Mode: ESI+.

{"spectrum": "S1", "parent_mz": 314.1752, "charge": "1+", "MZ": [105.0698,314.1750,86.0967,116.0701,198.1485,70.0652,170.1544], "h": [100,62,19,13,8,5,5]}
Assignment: Main product ions: 198.1485 C11H20NO2+, 116.0701 C5H10NO2+, 105.0698 C8H9+, 86.0967 C5H12N+, 70.0652 C4H8N+. Composition C19H24NO3+; not identified further. Confidence 0.99. RT = 7.8 min

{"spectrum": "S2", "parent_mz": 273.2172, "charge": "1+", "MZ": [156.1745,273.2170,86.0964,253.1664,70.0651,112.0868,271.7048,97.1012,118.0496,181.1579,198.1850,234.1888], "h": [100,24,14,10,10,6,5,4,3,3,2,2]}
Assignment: Peaks explained: 156.1745 C10H22N+, 86.0964 C5H12N+, 70.0651 C4H8N+. Ion C14H29N2O3+, likely [M+H]+ of C14H28N2O3; structure open. Class: Carboxylic acids and derivatives. Confidence 0.96. RT = 7.9 min.
Chance of each structure for C14H28N2O3 [M+H]+: CCCCCCCCCC(N)CC(=O)NCC(=O)O (in silico) (21%) | something else (79%)

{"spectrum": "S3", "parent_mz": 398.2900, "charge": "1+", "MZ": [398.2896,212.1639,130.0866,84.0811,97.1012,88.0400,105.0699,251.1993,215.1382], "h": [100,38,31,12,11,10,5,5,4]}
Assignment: Peaks explained: 212.1639 C12H22NO2+, 130.0866 C6H12NO2+, 105.0699 C8H9+, 97.1012 C7H13+, 88.0400 C3H6NO2+, 84.0811 C5H10N+. Composition C22H40NO5+; not identified further. Confidence 0.98. RT = 7.9 min

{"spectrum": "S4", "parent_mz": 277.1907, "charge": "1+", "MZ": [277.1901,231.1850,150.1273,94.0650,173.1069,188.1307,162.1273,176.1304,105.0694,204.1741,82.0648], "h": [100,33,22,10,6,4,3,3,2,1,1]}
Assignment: Fragment formulas: 231.1850 C15H23N2+, 173.1069 C11H13N2+, 162.1273 C11H16N+, 150.1273 C10H16N+, 105.0694 C8H9+, 94.0650 C6H8N+. Composition C16H25N2O2+; not identified further. Confidence 0.99. RT = 8.2 min

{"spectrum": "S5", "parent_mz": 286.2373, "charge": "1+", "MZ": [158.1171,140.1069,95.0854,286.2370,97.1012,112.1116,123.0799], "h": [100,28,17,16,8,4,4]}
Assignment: Main product ions: 158.1171 C8H16NO2+, 140.1069 C8H14NO+, 112.1116 C7H14N+, 97.1012 C7H13+, 95.0854 C7H11+. Ion C16H32NO3+, likely [M+H]+ of C16H31NO3; structure open. Confidence 0.76. RT = 8.2 min

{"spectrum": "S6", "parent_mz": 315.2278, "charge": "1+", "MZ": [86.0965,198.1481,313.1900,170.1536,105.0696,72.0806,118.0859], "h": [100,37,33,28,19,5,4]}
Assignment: Main product ions: 198.1481 C11H20NO2+, 170.1536 C10H20NO+, 105.0696 C8H9+, 86.0965 C5H12N+, 72.0806 C4H10N+. Ion C16H31N2O4+, likely [M+H]+ of C16H30N2O4; structure open. Confidence 0.98. RT = 8.6 min

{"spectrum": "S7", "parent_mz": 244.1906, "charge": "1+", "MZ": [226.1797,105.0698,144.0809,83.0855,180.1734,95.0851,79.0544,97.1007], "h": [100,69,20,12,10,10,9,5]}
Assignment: Assigned ions: 226.1797 C13H24NO2+, 105.0698 C8H9+. Ion C13H26NO3+, likely [M+H]+ of C13H25NO3; structure open. Confidence 0.92. RT = 8.7 min

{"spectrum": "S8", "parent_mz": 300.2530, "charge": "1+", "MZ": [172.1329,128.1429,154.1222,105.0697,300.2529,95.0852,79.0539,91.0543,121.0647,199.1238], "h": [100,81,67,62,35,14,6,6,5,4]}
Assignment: Main product ions: 172.1329 C9H18NO2+, 154.1222 C9H16NO+, 128.1429 C8H18N+, 105.0697 C8H9+. Composition C17H34NO3+; not identified further. Confidence 0.97. RT = 8.8 min

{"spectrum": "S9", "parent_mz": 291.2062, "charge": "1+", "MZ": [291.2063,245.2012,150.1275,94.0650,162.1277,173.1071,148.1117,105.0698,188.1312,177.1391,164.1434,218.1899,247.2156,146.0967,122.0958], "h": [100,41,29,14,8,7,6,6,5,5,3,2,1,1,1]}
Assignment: Peaks explained: 245.2012 C16H25N2+, 150.1275 C10H16N+, 94.0650 C6H8N+. Ion C17H27N2O2+, likely [M+H]+ of C17H26N2O2; structure open. Class: Carboxylic acids and derivatives. Confidence 0.85. RT = 8.9 min

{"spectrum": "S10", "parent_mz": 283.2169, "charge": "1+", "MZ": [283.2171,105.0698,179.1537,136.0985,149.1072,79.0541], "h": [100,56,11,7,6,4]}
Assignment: Assigned ions: 179.1537 C11H19N2+, 149.1072 C9H13N2+, 105.0698 C8H9+, 79.0541 C6H7+. Composition C19H27N2+; not identified further. Confidence 0.99. RT = 9.0 min

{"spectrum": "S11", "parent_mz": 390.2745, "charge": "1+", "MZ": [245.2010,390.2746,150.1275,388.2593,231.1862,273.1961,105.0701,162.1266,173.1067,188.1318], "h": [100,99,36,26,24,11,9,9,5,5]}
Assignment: Fragment formulas: 245.2010 C16H25N2+, 150.1275 C10H16N+. Tentative composition C22H36N3O3+. Confidence 0.61. RT = 9.3 min

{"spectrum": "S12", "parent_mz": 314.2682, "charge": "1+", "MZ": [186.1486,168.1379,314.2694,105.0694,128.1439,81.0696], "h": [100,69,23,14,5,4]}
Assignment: Main product ions: 186.1486 C10H20NO2+, 168.1379 C10H18NO+, 128.1439 C8H18N+, 105.0694 C8H9+. Ion C18H36NO3+, likely [M+H]+ of C18H35NO3; structure open. Confidence 0.75. RT = 9.3 min

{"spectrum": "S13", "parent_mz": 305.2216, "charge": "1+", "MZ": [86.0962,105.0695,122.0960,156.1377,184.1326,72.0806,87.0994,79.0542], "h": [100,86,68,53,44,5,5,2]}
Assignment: Peaks explained: 184.1326 C10H18NO2+, 156.1377 C9H18NO+, 122.0960 C8H12N+, 105.0695 C8H9+, 86.0962 C5H12N+, 72.0806 C4H10N+. Ion C18H29N2O2+, likely [M+H]+ of C18H28N2O2; structure open. Class: Carboxylic acids and derivatives. Confidence 0.99. RT = 9.5 min.
Chance of each structure for C18H28N2O2 [M+H]+: 2-(butanoylamino)-4-methyl-N-(2-phenylethyl)pentanamide, CCCC(=O)NC(CC(C)C)C(=O)NCCc1ccccc1 (13%) | CCCC(=O)NC(C(=O)NCCc1ccccc1)C(C)CC (in silico) (4%) | something else (83%)

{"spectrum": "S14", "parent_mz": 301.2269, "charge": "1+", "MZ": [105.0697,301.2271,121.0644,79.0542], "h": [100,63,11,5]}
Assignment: Peaks explained: 121.0644 C8H9O+, 105.0697 C8H9+, 79.0542 C6H7+. Ion C19H29N2O+, likely [M+H]+ of C19H28N2O; structure open. Confidence 0.93. RT = 9.6 min.
Chance of each structure for C19H28N2O [M+H]+: CCC12CN3CC(CC)(CN(C1)C3c1ccc(C)cc1)C2O (6%) | CCC12CN3CC(CC)(CN(C1)C3c1ccccc1C)C2O (5%) | CCC12CN3CC(CC)(CN(C1)C3c1cccc(C)c1)C2O (3%) | something else (86%)

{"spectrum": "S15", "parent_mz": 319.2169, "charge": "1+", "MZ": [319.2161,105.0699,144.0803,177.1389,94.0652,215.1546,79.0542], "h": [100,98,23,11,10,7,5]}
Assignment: Composition C22H27N2+; not identified further. Confidence 0.97. RT = 9.7 min

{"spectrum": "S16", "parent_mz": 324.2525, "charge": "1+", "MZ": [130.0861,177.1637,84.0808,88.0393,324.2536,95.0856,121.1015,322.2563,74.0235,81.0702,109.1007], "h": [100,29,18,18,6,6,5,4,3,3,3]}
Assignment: Fragments: 177.1637 C13H21+, 130.0861 C6H12NO2+. Tentative composition C19H34NO3+. Confidence 0.80. RT = 9.7 min

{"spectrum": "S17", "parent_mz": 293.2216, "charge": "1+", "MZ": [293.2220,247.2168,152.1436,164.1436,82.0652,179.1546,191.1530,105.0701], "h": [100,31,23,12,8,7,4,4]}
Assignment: Composition C17H29N2O2+; not identified further. Confidence 0.98. RT = 9.7 min

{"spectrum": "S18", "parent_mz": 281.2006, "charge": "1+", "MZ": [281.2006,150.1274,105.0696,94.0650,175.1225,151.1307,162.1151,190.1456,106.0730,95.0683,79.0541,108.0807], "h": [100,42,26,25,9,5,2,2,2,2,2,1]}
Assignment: Peaks explained: 175.1225 C11H15N2+, 150.1274 C10H16N+, 105.0696 C8H9+, 94.0650 C6H8N+, 79.0541 C6H7+. Ion C19H25N2+, likely [M+H]+ of C19H24N2; structure open. Confidence 0.92. RT = 9.9 min

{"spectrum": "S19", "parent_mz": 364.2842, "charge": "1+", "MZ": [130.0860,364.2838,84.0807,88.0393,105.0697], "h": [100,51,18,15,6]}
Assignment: Peaks explained: 130.0860 C6H12NO2+, 88.0393 C3H6NO2+, 84.0807 C5H10N+. Composition C22H38NO3+; not identified further. Confidence 0.99. RT = 9.9 min

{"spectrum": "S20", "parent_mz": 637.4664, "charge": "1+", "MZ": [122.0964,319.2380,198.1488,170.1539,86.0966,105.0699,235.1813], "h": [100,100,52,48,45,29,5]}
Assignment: Peaks explained: 319.2380 C19H31N2O2+, 198.1488 C11H20NO2+, 122.0964 C8H12N+. Composition C38H61N4O4+; not identified further. Confidence 0.99. RT = 10.1 min

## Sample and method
Species: Pseudoalteromonas
Acquired on: impact II
This injection: strain: DL2-H3; extract: Lyophilized; medium: agar
Dataset: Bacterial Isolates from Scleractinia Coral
